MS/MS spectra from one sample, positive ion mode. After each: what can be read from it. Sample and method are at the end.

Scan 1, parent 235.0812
[143.0339, 100] (C6H7O4+ (loss of C3H8O3))
[119.0341, 20] (C4H7O4+)
[101.0237, 15] (C4H5O3+)
[203.1178, 8]
[153.0182, 4] (C7H5O4+ (loss of C2H10O3))
Call: Ion C9H15O7+, likely [M+H]+ of C9H14O7; structure open. tR 3.7 min.
Chance of each structure for C9H14O7 [M+H]+: Trimethyl citrate, COC(=O)CC(O)(CC(=O)OC)C(=O)OC: 0.30; 3-ethoxycarbonyl-3-hydroxy-5-methoxy-5-oxopentanoic acid, CCOC(=O)C(O)(CC(=O)O)CC(=O)OC: 0.05; other: 0.65

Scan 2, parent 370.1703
[169.0495, 100] (C8H9O4+)
[145.0496, 40] (C6H9O4+)
[179.0339, 28] (C9H7O4+)
[253.0704, 26]
[139.0390, 20] (C7H7O3+)
[303.1078, 19] (C13H19O8+ (loss of CH9NO2))
[239.0547, 17] (C11H11O6+)
[85.0290, 15] (C4H5O2+)
[75.0447, 14] (C3H7O2+)
[171.0653, 14] (C8H11O4+)
[353.1237, 11]
[271.0791, 10]
[335.1122, 10]
[99.0081, 10] (C4H3O3+)
Call: Ion C14H28NO10+, likely [M+NH4]+ of C14H24O10; structure open. tR 3.7 min.

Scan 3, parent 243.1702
[130.0864, 100] (C6H12NO2+)
[86.0970, 24] (C5H12N+)
[243.1727, 11] (C12H23N2O3+ (precursor))
[165.0548, 5]
Call: Ion C12H23N2O3+, likely [M+H]+ of C12H22N2O3; structure open. tR 3.7 min.

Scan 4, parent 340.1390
[213.0754, 100] (C10H13O5+)
[169.0496, 84] (C8H9O4+)
[322.1295, 81] (C16H20NO6+ (loss of H2O))
[153.0547, 66] (C8H9O3+)
[340.1401, 64] (C16H22NO7+ (precursor))
[259.0780, 58]
[241.0693, 49]
[323.1145, 47]
[323.1541, 45]
[305.1027, 45] (C16H17O6+ (loss of H2O + NH3))
[141.0547, 43] (C7H9O3+)
[308.1138, 43] (C15H18NO6+ (loss of CH4O))
[305.1397, 41]
[262.1082, 37] (C14H16NO4+ (loss of C2H6O3))
Call: Ion formula C16H22NO7+; adduct and structure open. tR 3.9 min.

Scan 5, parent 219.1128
[160.0756, 100] (C10H10NO+ (loss of C2H5NO))
[159.0916, 62] (C10H11N2+ (loss of C2H4O2))
[177.1022, 34] (C10H13N2O+ (loss of C2H2O))
[201.1022, 16] (C12H13N2O+ (loss of H2O))
[219.1133, 16] (C12H15N2O2+ (precursor))
[202.0861, 8] (C12H12NO2+ (loss of NH3))
[132.0809, 6] (C9H10N+ (loss of C3H5NO2))
Call: Ion C12H15N2O2+, likely [M+H]+ of C12H14N2O2; structure open. Class: Indoles and derivatives. tR 3.9 min.
Chance of each structure for C12H14N2O2 [M+H]+: N-Acetylserotonin, CC(=O)NCCc1c[nH]c2ccc(O)cc12: 0.11; 3a-acetoxyl-1,2,3,3a,8,8a-hexahydropyrrolo-[2,3-b]indol, CC(=O)OC12CCNC1Nc1ccccc12: 0.03; other: 0.86

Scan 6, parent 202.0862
[160.0757, 100] (C10H10NO+ (loss of C2H2O))
[202.0862, 67] (C12H12NO2+ (precursor))
[188.0376, 26]
[171.0653, 14]
[184.0758, 10] (C12H10NO+ (loss of H2O))
[142.0322, 9]
[153.0547, 9]
[170.0603, 9] (C11H8NO+ (loss of CH4O))
[135.0441, 9] (C8H7O2+ (loss of C4H5N))
[174.0907, 8]
[185.0811, 8]
[109.0652, 8] (C7H9O+ (loss of C5H3NO))
[125.0600, 7] (C7H9O2+ (loss of C5H3N))
[107.0495, 5] (C7H7O+ (loss of C5H5NO))
Call: Ion formula C12H12NO2+; adduct and structure open. tR 4.0 min.

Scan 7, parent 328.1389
[140.1070, 100] (C8H14NO+)
[311.1121, 91]
[293.1022, 89] (C15H17O6+ (loss of H2O + NH3))
[293.1384, 74]
[265.1070, 55] (C14H17O5+ (loss of CH5NO2))
[310.1290, 54] (C15H20NO6+ (loss of H2O))
[311.1500, 49]
[254.1751, 48]
[296.1128, 48] (C14H18NO6+ (loss of CH4O))
[328.1378, 46] (C15H22NO7+ (precursor))
[247.0964, 45] (C14H15O4+ (loss of CH7NO3))
[275.1277, 42]
[233.0809, 37] (C13H13O4+ (loss of C2H9NO3))
[250.1080, 36] (C13H16NO4+ (loss of C2H6O3))
Call: Ion formula C15H22NO7+; adduct and structure open. tR 4.1 min.

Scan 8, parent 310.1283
[103.0394, 100] (C4H7O3+)
[163.0602, 35] (C6H11O5+)
[310.1288, 22] (C15H20NO6+ (precursor))
[131.0340, 20] (C5H7O4+)
[113.0236, 20] (C5H5O3+)
[292.1187, 19] (C15H18NO5+ (loss of H2O))
[138.0914, 18] (C8H12NO+)
[83.0498, 15] (C5H7O+)
[111.0443, 11] (C6H7O2+)
[278.1033, 10] (C14H16NO5+ (loss of CH4O))
[139.0390, 9] (C7H7O3+)
[232.0967, 9] (C13H14NO3+ (loss of C2H6O3))
[293.1494, 9]
[292.1548, 9]
Call: Ion formula C15H20NO6+; adduct and structure open. tR 4.1 min.

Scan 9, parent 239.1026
[239.1027, 100] (C11H15N2O4+ (precursor))
[161.0709, 37] (C9H9N2O+ (loss of C2H6O3))
[207.0767, 21] (C10H11N2O3+ (loss of CH4O))
[221.0926, 19] (C11H13N2O3+ (loss of H2O))
[179.0816, 8] (C9H11N2O2+ (loss of C2H4O2))
[193.0983, 6] (C10H13N2O2+ (loss of CH2O2))
[189.0661, 5] (C10H9N2O2+ (loss of CH6O2))
[133.0759, 5] (C8H9N2+)
[180.0891, 5] (C9H12N2O2+•)
[208.0604, 4] (C10H10NO4+ (loss of CH5N))
[207.1132, 3]
[147.0553, 3] (C8H7N2O+ (loss of C3H8O3))
[194.1032, 2]
[221.1170, 2]
Call: Ion formula C11H15N2O4+; adduct and structure open. tR 4.2 min.

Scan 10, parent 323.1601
[323.1599, 100] (C16H23N2O5+ (precursor))
[291.1341, 37] (C15H19N2O4+ (loss of CH4O))
[176.0920, 30] (C7H14NO4+)
[120.0810, 25] (C8H10N+)
[305.1473, 25]
[263.1386, 22]
[306.1346, 18] (C16H20NO5+ (loss of NH3))
[291.2046, 14]
[291.0958, 14]
[144.0655, 13] (C6H10NO3+)
[138.0913, 13] (C8H12NO+)
[246.1127, 12] (C14H16NO3+ (loss of C2H7NO2))
[305.1099, 11]
[281.1501, 11] (C14H21N2O4+ (loss of C2H2O))
Call: Ion C16H23N2O5+, likely [M+H]+ of C16H22N2O5; structure open. Class: Carboxylic acids and derivatives. tR 4.3 min.

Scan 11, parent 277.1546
[130.0864, 100] (C6H12NO2+)
[277.1546, 81] (C15H21N2O3+ (precursor))
[232.1331, 46] (C14H18NO2+ (loss of CH3NO))
[120.0810, 41] (C8H10N+)
[157.0760, 21] (C10H9N2+)
[245.0558, 20]
[217.0995, 14]
[259.1437, 10]
[190.1226, 10] (C12H16NO+ (loss of C3H5NO2))
[245.1284, 8] (C14H17N2O2+ (loss of CH4O))
[175.0872, 8] (C10H11N2O+)
[259.1065, 8]
[122.0602, 7] (C7H8NO+)
[245.0925, 7]
Call: Tentative composition C15H21N2O3+. tR 4.4 min.

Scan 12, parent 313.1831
[313.1842, 100] (C17H29O3S+ (precursor))
[141.0369, 44] (C7H9OS+)
[295.1732, 43] (C17H27O2S+ (loss of H2O))
[157.0318, 33] (C7H9O2S+)
[111.0266, 33] (C6H7S+)
[97.0111, 29] (C5H5S+)
[145.1012, 28] (C11H13+)
[120.0810, 24]
[113.0423, 24] (C6H9S+)
[131.0856, 20] (C10H11+)
[123.1170, 20] (C9H15+)
[95.0859, 19] (C7H11+)
[81.0705, 19] (C6H9+)
[159.0476, 18] (C7H11O2S+)
Call: Formula only (level 4): ion C17H29O3S+; adduct uncertain. tR 4.5 min.

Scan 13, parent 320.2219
[320.2223, 100] (C19H30NO3+ (precursor))
[260.2009, 16] (C17H26NO+ (loss of C2H4O2))
[278.2115, 15] (C17H28NO2+ (loss of C2H2O))
[110.0968, 7] (C7H12N+)
[242.1904, 5] (C17H24N+ (loss of C2H6O3))
[302.2101, 5]
[93.0704, 4] (C7H9+)
[288.1219, 3]
[107.0860, 3] (C8H11+)
[119.0858, 3] (C9H11+)
[253.1071, 3]
[95.0860, 3] (C7H11+)
[105.0702, 3] (C8H9+)
[81.0705, 3] (C6H9+)
Call: Ion C19H30NO3+, likely [M+H]+ of C19H29NO3; structure open. tR 4.6 min.

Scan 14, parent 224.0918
[224.0919, 100] (C11H14NO4+ (precursor))
[192.0655, 78] (C10H10NO3+ (loss of CH4O))
[215.1775, 74]
[196.0968, 58] (C10H14NO3+ (loss of CO))
[164.0703, 44] (C9H10NO2+ (loss of C2H4O2))
[136.0758, 28] (C8H10NO+ (loss of C3H4O3))
[206.1169, 24]
[176.0376, 21]
[122.0603, 20] (C7H8NO+)
[164.1056, 16]
[206.1538, 16]
[178.1219, 15]
[168.1019, 14] (C9H14NO2+ (loss of C2O2))
[147.1168, 12]
Call: Ion formula C11H14NO4+; adduct and structure open. tR 4.7 min.

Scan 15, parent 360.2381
[360.2411, 100] (C18H34NO6+ (precursor))
[102.0554, 58] (C4H8NO2+)
[120.0657, 21] (C4H10NO3+)
[342.2279, 15] (C18H32NO5+ (loss of H2O))
[325.1302, 10]
[265.1068, 8]
[279.1244, 7]
[311.1126, 6]
[93.0704, 6] (C7H9+)
[147.1168, 6] (C11H15+)
[293.1036, 6]
[133.1013, 6] (C10H13+)
[219.1017, 5]
[105.0702, 5] (C8H9+)
Call: Ion C18H34NO6+, likely [M+H]+ of C18H33NO6; structure open. tR 5.0 min.

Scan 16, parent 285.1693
[155.1066, 100] (C9H15O2+)
[267.1590, 87] (C15H23O4+ (loss of H2O))
[137.0961, 64] (C9H13O+)
[249.1484, 58] (C15H21O3+ (loss of 2 H2O))
[135.1168, 53] (C10H15+)
[231.1378, 51] (C15H19O2+ (loss of 3 H2O))
[95.0860, 43] (C7H11+)
[113.0964, 37] (C7H13O+)
[133.1012, 32] (C10H13+)
[97.0652, 31] (C6H9O+)
[115.0392, 30] (C5H7O3+)
[189.1273, 28] (C13H17O+ (loss of C2H8O4))
[149.0961, 26] (C10H13O+)
[191.1066, 24] (C12H15O2+ (loss of C3H10O3))
Call: Ion C15H25O5+, likely [M+H]+ of C15H24O5; structure open. tR 5.1 min.

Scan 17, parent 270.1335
[196.0968, 100] (C10H14NO3+ (loss of C3H6O2))
[270.1320, 22] (C13H20NO5+ (precursor))
[136.0757, 16] (C8H10NO+)
[238.1071, 12] (C12H16NO4+ (loss of CH4O))
[210.1121, 11] (C11H16NO3+ (loss of C2H4O2))
[154.0862, 10] (C8H12NO2+)
[180.1018, 7] (C10H14NO2+ (loss of C3H6O3))
Call: Ion formula C13H20NO5+; adduct and structure open. tR 5.3 min.

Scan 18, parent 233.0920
[233.0925, 100] (C12H13N2O3+ (precursor))
[147.0553, 43] (C8H7N2O+ (loss of C4H6O2))
[215.0826, 17] (C12H11N2O2+ (loss of H2O))
[75.0447, 13] (C3H7O2+)
[87.0446, 12] (C4H7O2+)
[197.0809, 6]
[161.0708, 5] (C9H9N2O+ (loss of C3H4O2))
[182.0576, 4]
[201.0663, 4] (C11H9N2O2+ (loss of CH4O))
[169.0862, 4]
[173.0954, 4]
[145.1012, 4] (C11H13+ (loss of CN2O3))
[138.0677, 3]
[159.1170, 3]
Call: Ion C12H13N2O3+, likely [M+H]+ of C12H12N2O3; structure open. tR 5.4 min.

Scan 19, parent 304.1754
[115.0393, 100] (C5H7O3+)
[272.1493, 72] (C13H22NO5+ (loss of CH4O))
[158.1176, 58] (C8H16NO2+)
[286.1655, 50] (C14H24NO5+ (loss of H2O))
[140.1071, 48] (C8H14NO+)
[95.0861, 45] (C7H11+)
[172.1333, 35] (C9H18NO2+)
[123.0807, 26] (C8H11O+)
[81.0705, 26] (C6H9+)
[99.0809, 17] (C6H11O+)
[87.0446, 17] (C4H7O2+)
[269.1386, 15] (C14H21O5+ (loss of H2O + NH3))
[237.1124, 14] (C13H17O4+ (loss of CH9NO2))
[227.0912, 14] (C11H15O5+ (loss of C3H11NO))
Call: Ion C14H26NO6+, likely [M+H]+ of C14H25NO6; structure open. tR 5.5 min.

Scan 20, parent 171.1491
[171.1491, 100] (C9H19N2O+ (precursor))
[89.0714, 82] (C3H9N2O+ (loss of C6H10))
[83.0861, 15] (C6H11+ (loss of C3H8N2O))
[100.1124, 4] (C6H14N+ (loss of C3H5NO))
Call: Ion C9H19N2O+, likely [M+H]+ of C9H18N2O; structure open. tR 5.6 min.
Chance of each structure for C9H18N2O [M+H]+: 2-amino-N-cyclohexylpropanamide, CC(N)C(=O)NC1CCCCC1: 0.08; 2-(methylamino)-N-(1-methylcyclopentyl)acetamide, CNCC(=O)NC1(C)CCCC1: 0.04; 1-Cyclohexyl-3-ethylurea, CCNC(=O)NC1CCCCC1: 0.04; other: 0.84

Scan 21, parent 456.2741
[438.2638, 100] (C27H36NO4+ (loss of H2O))
[258.1852, 49] (C17H24NO+)
[456.2746, 46] (C27H38NO5+ (precursor))
[420.2532, 33] (C27H34NO3+ (loss of 2 H2O))
[274.1800, 26] (C17H24NO2+)
[402.2426, 14] (C27H32NO2+ (loss of 3 H2O))
[421.1376, 7]
[257.1775, 7]
[421.1878, 7]
[407.1275, 6]
[248.2010, 6] (C16H26NO+)
[361.1280, 6]
[403.1795, 6]
[110.0968, 6] (C7H12N+)
Call: Ion formula C27H38NO5+; adduct and structure open. tR 6.0 min.

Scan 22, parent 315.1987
[315.1984, 100] (C17H31O3S+ (precursor))
[95.0860, 19] (C7H11+)
[189.1637, 15] (C14H21+)
[143.0162, 14] (C6H7O2S+)
[109.1015, 12] (C8H13+)
[81.0705, 12] (C6H9+)
[119.0858, 12] (C9H11+)
[105.0702, 10] (C8H9+)
[97.1016, 8] (C7H13+)
[133.1013, 7] (C10H13+)
[93.0704, 7] (C7H9+)
[119.0163, 7] (C4H7O2S+)
[165.0910, 7] (C10H13O2+)
[107.0859, 6] (C8H11+)
Call: Precursor ion composition C17H31O3S+; no structure assigned. tR 6.1 min.

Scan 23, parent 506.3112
[506.3129, 100] (C28H44NO7+ (precursor))
[110.0967, 94] (C7H12N+)
[488.3011, 34] (C28H42NO6+ (loss of H2O))
[470.2897, 12]
[93.0702, 8] (C7H9+)
[109.0654, 7] (C7H9O+)
[95.0498, 6] (C6H7O+)
[81.0704, 6] (C6H9+)
[150.1275, 6] (C10H16N+)
[488.1540, 5]
[135.0805, 5] (C9H11O+)
[123.0806, 5] (C8H11O+)
[125.0600, 5] (C7H9O2+)
[177.0902, 5]
Call: Tentative composition C28H44NO7+. tR 6.1 min.

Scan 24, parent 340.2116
[322.2013, 100] (C18H28NO4+ (loss of H2O))
[304.1907, 52] (C18H26NO3+ (loss of 2 H2O))
[277.0708, 36]
[91.0547, 33] (C7H7+)
[131.0856, 32] (C10H11+)
[305.1381, 27]
[340.2139, 27] (C18H30NO5+ (precursor))
[119.0857, 24] (C9H11+)
[309.0969, 24]
[105.0702, 24] (C8H9+)
[291.0862, 23]
[117.0701, 23] (C9H9+)
[93.0704, 23] (C7H9+)
[323.1489, 22]
Call: Ion formula C18H30NO5+; adduct and structure open. tR 6.2 min.

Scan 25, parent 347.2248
[347.2254, 100] (C18H35O4S+ (precursor))
[119.0858, 12] (C9H11+)
[95.0860, 11] (C7H11+)
[189.1638, 10] (C14H21+)
[97.1017, 9] (C7H13+)
[81.0705, 9] (C6H9+)
[109.1016, 8] (C8H13+)
[145.1044, 7] (C8H17S+)
[105.0702, 6] (C8H9+)
[83.0861, 6] (C6H11+)
[133.1012, 5] (C10H13+)
[93.0704, 5] (C7H9+)
[107.0860, 5] (C8H11+)
[179.1067, 4] (C11H15O2+)
Call: Formula only (level 4): C18H34O4S, [M+H]+. tR 6.4 min.

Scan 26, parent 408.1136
[113.0236, 100] (C5H5O3+)
[103.0394, 21] (C4H7O3+)
[85.0290, 14] (C4H5O2+)
[243.0499, 13] (C10H11O7+)
[373.1673, 5]
[391.1778, 5]
Call: Ion C15H22NO12+, likely [M+NH4]+ of C15H18O12; structure open. tR 6.4 min.

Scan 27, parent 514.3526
[182.1540, 100] (C11H20NO+)
[514.3531, 56] (C31H48NO5+ (precursor))
[176.1434, 11] (C12H18N+)
[496.3425, 9] (C31H46NO4+ (loss of H2O))
Call: Tentative composition C31H48NO5+. tR 6.4 min.

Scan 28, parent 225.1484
[121.1014, 100] (C9H13+)
[207.1380, 31] (C13H19O2+ (loss of H2O))
[225.1484, 14] (C13H21O3+ (precursor))
[161.1325, 12] (C12H17+ (loss of CH2O2 + H2O))
[179.1431, 7] (C12H19O+ (loss of CH2O2))
[149.0961, 6] (C10H13O+ (loss of C3H8O2))
[165.0910, 6] (C10H13O2+ (loss of C3H8O))
[119.0858, 5] (C9H11+)
[105.0702, 5] (C8H9+)
[193.0860, 4]
Call: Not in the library, but it fragments like 2-Methyl-3-methoxy-4-phenylbutyric acid (COC(Cc1ccccc1)C(C)C(=O)O) offset by +16.0313 = +CH4. That gives C13H20O3 ([M+H]+). The link is tentative. tR 6.6 min.

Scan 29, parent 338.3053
[84.0814, 100] (C5H10N+)
[321.1842, 21]
[303.1720, 17]
[321.1448, 16]
[303.1345, 14]
[306.1474, 10]
[275.1390, 9]
[257.1629, 8]
[270.2170, 7]
[275.1746, 7]
[81.0705, 7] (C6H9+)
[285.1598, 7]
[95.0860, 6] (C7H11+)
[93.0704, 6] (C7H9+)
Call: Ion formula C21H40NO2+; adduct and structure open. tR 6.6 min.

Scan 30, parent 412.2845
[412.2849, 100] (C26H38NO3+ (precursor))
[258.1852, 42] (C17H24NO+)
[270.1851, 17] (C18H24NO+)
[110.0967, 11] (C7H12N+)
[394.2741, 10] (C26H36NO2+ (loss of H2O))
[377.1595, 6]
[189.0910, 5] (C12H13O2+)
[288.1954, 5]
[137.0961, 4] (C9H13O+)
[317.1382, 4]
[363.1439, 4]
[395.1712, 4]
[345.1332, 4]
[299.1278, 3]
Call: Ion formula C26H38NO3+; adduct and structure open. tR 6.7 min.

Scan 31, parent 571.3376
[527.3481, 100] (C31H47N2O5+ (loss of CO2))
[571.3378, 24] (C32H47N2O7+ (precursor))
[178.1226, 14] (C11H16NO+)
[509.3373, 10] (C31H45N2O4+ (loss of CH2O3))
[150.0914, 10] (C9H12NO+)
[133.0649, 8] (C9H9O+)
[94.0656, 8] (C6H8N+)
[318.2425, 7]
[96.0812, 6] (C6H10N+)
[105.0702, 6] (C8H9+)
[450.3003, 6] (C29H40NO3+)
[150.1277, 5] (C10H16N+)
[196.1333, 5] (C11H18NO2+)
[133.1011, 5] (C10H13+)
Call: Ion C32H47N2O7+, likely [M+H]+ of C32H46N2O7; structure open. tR 6.8 min.

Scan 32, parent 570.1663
[113.0236, 100] (C5H5O3+)
[103.0394, 70] (C4H7O3+)
[243.0499, 19] (C10H11O7+)
[163.0602, 14] (C6H11O5+)
[131.0341, 11] (C5H7O4+)
[85.0290, 10] (C4H5O2+)
[149.0445, 4] (C5H9O5+)
[261.0605, 4] (C10H13O8+)
[293.0868, 4] (C11H17O9+)
Call: Ion C21H32NO17+, likely [M+NH4]+ of C21H28O17; structure open. tR 6.9 min.

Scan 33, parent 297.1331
[237.1119, 100] (C13H17O4+ (loss of C2H4O2))
[205.0860, 74] (C12H13O3+ (loss of C3H8O3))
[177.0910, 64] (C11H13O2+)
[191.1066, 55] (C12H15O2+)
[265.1070, 49] (C14H17O5+ (loss of CH4O))
[159.0805, 40] (C11H11O+)
[131.0857, 37] (C10H11+)
[187.0754, 34] (C12H11O2+)
[219.1015, 27] (C13H15O3+ (loss of C2H6O3))
[235.1329, 21] (C14H19O3+ (loss of CH2O3))
[209.1170, 20] (C12H17O3+ (loss of C3H4O3))
[163.0753, 19] (C10H11O2+)
[133.1013, 14] (C10H13+)
[161.0961, 13] (C11H13O+)
Call: Ion C15H21O6+, likely [M+H]+ of C15H20O6; structure open. tR 7.3 min.

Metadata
Source given for the study: environmental samples
Mass spectrometer: Q Exactive
Sample: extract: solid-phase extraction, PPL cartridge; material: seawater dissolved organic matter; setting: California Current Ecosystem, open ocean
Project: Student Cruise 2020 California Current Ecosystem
Tags: DOM, Ocean, CCE
